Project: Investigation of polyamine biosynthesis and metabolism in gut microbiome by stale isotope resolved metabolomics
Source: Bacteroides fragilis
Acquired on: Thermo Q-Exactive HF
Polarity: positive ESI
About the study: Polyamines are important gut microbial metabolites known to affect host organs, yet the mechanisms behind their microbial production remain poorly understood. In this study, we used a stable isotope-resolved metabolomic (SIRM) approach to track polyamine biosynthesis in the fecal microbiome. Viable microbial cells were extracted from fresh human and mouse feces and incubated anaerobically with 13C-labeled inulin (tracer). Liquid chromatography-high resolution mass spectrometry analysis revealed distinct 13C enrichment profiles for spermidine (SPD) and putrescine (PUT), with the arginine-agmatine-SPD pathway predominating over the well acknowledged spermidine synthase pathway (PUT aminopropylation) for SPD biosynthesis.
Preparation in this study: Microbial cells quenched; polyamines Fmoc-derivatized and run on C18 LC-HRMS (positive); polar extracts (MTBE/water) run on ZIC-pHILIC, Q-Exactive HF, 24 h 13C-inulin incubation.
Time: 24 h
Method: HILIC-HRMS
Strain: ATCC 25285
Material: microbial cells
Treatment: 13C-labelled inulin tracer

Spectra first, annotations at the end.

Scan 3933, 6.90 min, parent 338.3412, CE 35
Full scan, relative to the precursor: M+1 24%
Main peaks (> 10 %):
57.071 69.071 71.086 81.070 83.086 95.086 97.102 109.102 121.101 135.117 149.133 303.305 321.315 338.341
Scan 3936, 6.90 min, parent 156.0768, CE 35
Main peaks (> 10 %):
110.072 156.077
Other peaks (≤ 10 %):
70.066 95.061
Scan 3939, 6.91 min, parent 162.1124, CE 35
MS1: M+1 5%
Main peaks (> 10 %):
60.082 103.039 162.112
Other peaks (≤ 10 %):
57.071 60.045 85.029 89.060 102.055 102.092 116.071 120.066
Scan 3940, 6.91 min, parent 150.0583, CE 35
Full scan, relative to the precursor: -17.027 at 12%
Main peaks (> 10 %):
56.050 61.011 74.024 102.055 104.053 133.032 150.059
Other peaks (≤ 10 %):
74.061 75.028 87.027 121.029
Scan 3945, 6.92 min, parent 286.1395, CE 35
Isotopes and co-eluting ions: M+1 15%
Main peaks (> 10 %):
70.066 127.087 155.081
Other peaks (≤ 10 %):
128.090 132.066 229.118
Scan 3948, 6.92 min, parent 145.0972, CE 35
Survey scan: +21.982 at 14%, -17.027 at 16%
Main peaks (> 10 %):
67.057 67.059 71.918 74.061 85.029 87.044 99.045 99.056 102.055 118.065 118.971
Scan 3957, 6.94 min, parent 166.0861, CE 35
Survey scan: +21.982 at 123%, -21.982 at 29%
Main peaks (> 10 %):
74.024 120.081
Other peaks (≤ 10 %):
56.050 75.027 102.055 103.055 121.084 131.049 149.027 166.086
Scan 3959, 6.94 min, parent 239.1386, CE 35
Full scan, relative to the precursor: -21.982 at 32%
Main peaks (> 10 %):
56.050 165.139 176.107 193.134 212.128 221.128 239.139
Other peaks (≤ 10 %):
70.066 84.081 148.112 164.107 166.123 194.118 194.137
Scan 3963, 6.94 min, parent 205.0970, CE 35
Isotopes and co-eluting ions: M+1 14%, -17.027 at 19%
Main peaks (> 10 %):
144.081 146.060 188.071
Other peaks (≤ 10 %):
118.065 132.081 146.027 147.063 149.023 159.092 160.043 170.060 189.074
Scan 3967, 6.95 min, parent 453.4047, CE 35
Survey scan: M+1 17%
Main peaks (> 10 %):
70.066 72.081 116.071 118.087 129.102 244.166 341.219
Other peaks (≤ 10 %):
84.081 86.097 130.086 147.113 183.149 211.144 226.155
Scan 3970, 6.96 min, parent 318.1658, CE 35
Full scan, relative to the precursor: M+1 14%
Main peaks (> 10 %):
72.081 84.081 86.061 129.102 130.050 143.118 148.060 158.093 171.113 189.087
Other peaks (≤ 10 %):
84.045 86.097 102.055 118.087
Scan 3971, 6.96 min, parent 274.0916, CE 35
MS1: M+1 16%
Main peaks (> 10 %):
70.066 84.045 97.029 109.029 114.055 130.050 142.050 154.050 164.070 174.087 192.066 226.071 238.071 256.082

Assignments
3933 (338.3412): Composition C22H44NO+; not identified further. Class: Fatty Acyls.
Peak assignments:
  338.341: precursor
  321.315: C22H41O+ (NH3 lost)
  303.305: C22H39+ (H2O + NH3 lost)
  149.133: C11H17+
  135.117: C10H15+
  121.101: C9H13+
  109.102: C8H13+
  97.102: C7H13+
  95.086: C7H11+
  83.086: C6H11+
  81.070: C6H9+
  71.086: C5H11+
  69.071: C5H9+
  57.071: C4H9+
3936 (156.0768): Composition C6H10N3O2+; not identified further. Class: Carboxylic acids and derivatives.
Peak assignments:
  156.077: precursor
  110.072: C5H8N3+ (CH2O2 lost)
  95.061: C5H7N2+ (CH3NO2 lost)
3939 (162.1124): Composition C7H16NO3+; not identified further. Estimated probability 1.00.
Peak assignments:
  162.112: precursor
  116.071: C5H10NO2+ (C2H6O lost)
  103.039: C4H7O3+ (C3H9N lost)
  102.092: C5H12NO+ (C2H4O2 lost)
  89.060: C4H9O2+ (C3H7NO lost)
  85.029: C4H5O2+ (C3H11NO lost)
  60.082: C3H10N+
  60.045: C2H6NO+
  57.071: C4H9+
3940 (150.0583): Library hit: Methionine; C5H11NO2S; [M+H]+; C(=O)(O)C(N)CCSC. A positional isomer or stereoisomer could give the same spectrum. Class: Carboxylic acids and derivatives.
Peak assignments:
  150.059: precursor
  133.032: C5H9O2S+ (NH3 lost)
  104.053: C4H10NS+ (CH2O2 lost)
  102.055: C4H8NO2+ (CH4S lost)
  87.027: C4H7S+ (CH5NO2 lost)
  74.061: C3H8NO+ (C2H4OS lost)
  74.024: C2H4NO2+ (C3H8S lost)
  61.011: C2H5S+ (C3H7NO2 lost)
  56.050: C3H6N+ (C2H6O2S lost)
3945 (286.1395): Composition C12H20N3O5+; not identified further. Class: Carboxylic acids and derivatives.
Peak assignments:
  229.118: C10H17N2O4+ (C2H3NO lost)
  155.081: C7H11N2O2+
  132.066: C5H10NO3+
  127.087: C6H11N2O+
  70.066: C4H8N+
3948 (145.0972): Composition C6H13N2O2+; not identified further.
Peak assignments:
  102.055: C4H8NO2+ (C2H5N lost)
  99.056: C4H7N2O+ (C2H6O lost)
  99.045: C5H7O2+ (CH6N2 lost)
  87.044: C4H7O2+ (C2H6N2 lost)
  85.029: C4H5O2+ (C2H8N2 lost)
  74.061: C3H8NO+ (C3H5NO lost)
3957 (166.0861): Composition C9H12NO2+; not identified further. Class: Carboxylic acids and derivatives.
Peak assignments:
  166.086: precursor
  120.081: C8H10N+ (CH2O2 lost)
  102.055: C4H8NO2+ (C5H4 lost)
  74.024: C2H4NO2+ (C7H8 lost)
  56.050: C3H6N+
3959 (239.1386): Composition C12H19N2O3+; not identified further. Class: Carboxylic acids and derivatives. Estimated probability 0.98.
Peak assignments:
  239.139: precursor
  212.128: C11H18NO3+ (HCN lost)
  194.118: C11H16NO2+ (CH3NO lost)
  193.134: C11H17N2O+ (CH2O2 lost)
  176.107: C11H14NO+ (CH5NO2 lost)
  166.123: C10H16NO+ (C2H3NO2 lost)
  165.139: C10H17N2+ (C2H2O3 lost)
  164.107: C10H14NO+ (C2H5NO2 lost)
  148.112: C10H14N+ (C2H5NO3 lost)
  84.081: C5H10N+
  70.066: C4H8N+
  56.050: C3H6N+
Possible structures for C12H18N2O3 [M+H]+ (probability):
  0.04 O=C(O)C1C2CNCC(C2)C2CCCC(=O)N21
  0.04 2-amino-6-(2-formyl-5-methylpyrrol-1-yl)hexanoic acid, Cc1ccc(C=O)n1CCCCC(N)C(=O)O (in silico)
  0.03 O=C(O)C1CC2(CN1)CC1(CCCC1)NC2=O
  0.89 something else
3963 (205.0970): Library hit: Tryptophan; C11H12N2O2; [M+H]+; NC(Cc1c[nH]c2ccccc12)C(=O)O. Alternative with the same formula: O=C(O)CNCc1c[nH]c2ccccc12. (Organoheterocyclic compounds / Indoles and derivatives).
Peak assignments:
  188.071: C11H10NO2+ (NH3 lost)
  170.060: C11H8NO+ (H2O + NH3 lost)
  159.092: C10H11N2+ (CH2O2 lost)
  146.060: C9H8NO+ (C2H5NO lost)
  144.081: C10H10N+ (CH3NO2 lost)
  132.081: C9H10N+ (C2H3NO2 lost)
  118.065: C8H8N+ (C3H5NO2 lost)
3967 (453.4047): Tentative composition C27H53N2O3+. Class: Carboxylic acids and derivatives. Estimated probability 0.65.
Peak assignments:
  211.144: C11H19N2O2+
  183.149: C10H19N2O+
  129.102: C6H13N2O+
  118.087: C5H12NO2+
  116.071: C5H10NO2+
  86.097: C5H12N+
  84.081: C5H10N+
  72.081: C4H10N+
  70.066: C4H8N+
3970 (318.1658): C13H24N3O6+; most likely C13H23N3O6 as [M+H]+. No structure assigned. Class: Polypeptides. Estimated probability 0.96.
Peak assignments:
  189.087: C7H13N2O4+
  171.113: C8H15N2O2+
  158.093: C6H12N3O2+
  148.060: C5H10NO4+
  143.118: C7H15N2O+
  130.050: C5H8NO3+
  129.102: C6H13N2O+
  118.087: C5H12NO2+
  102.055: C4H8NO2+
  86.097: C5H12N+
  86.061: C4H8NO+
  84.081: C5H10N+
  84.045: C4H6NO+
  72.081: C4H10N+
3971 (274.0916): Composition C11H16NO7+; not identified further. Class: Carboxylic acids and derivatives.
Peak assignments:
  256.082: C11H14NO6+ (H2O lost)
  238.071: C11H12NO5+ (2 H2O lost)
  226.071: C10H12NO5+ (CH4O2 lost)
  192.066: C10H10NO3+ (CH6O4 lost)
  164.070: C9H10NO2+
  154.050: C7H8NO3+
  142.050: C6H8NO3+
  130.050: C5H8NO3+
  114.055: C5H8NO2+
  109.029: C6H5O2+
  97.029: C5H5O2+
  84.045: C4H6NO+
  70.066: C4H8N+
Possible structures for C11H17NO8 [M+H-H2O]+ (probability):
  0.12 N-Fructosyl pyroglutamate, O=C(O)C1CCC(=O)N1CC1(O)OC(CO)C(O)C1O
  0.07 O=C(O)C1CCC(=O)N1CC1(O)OCC(O)C(O)C1O
  0.04 O=C(CN1C(=O)CCC1C(=O)O)C(O)C(O)C(O)CO
  0.77 something else
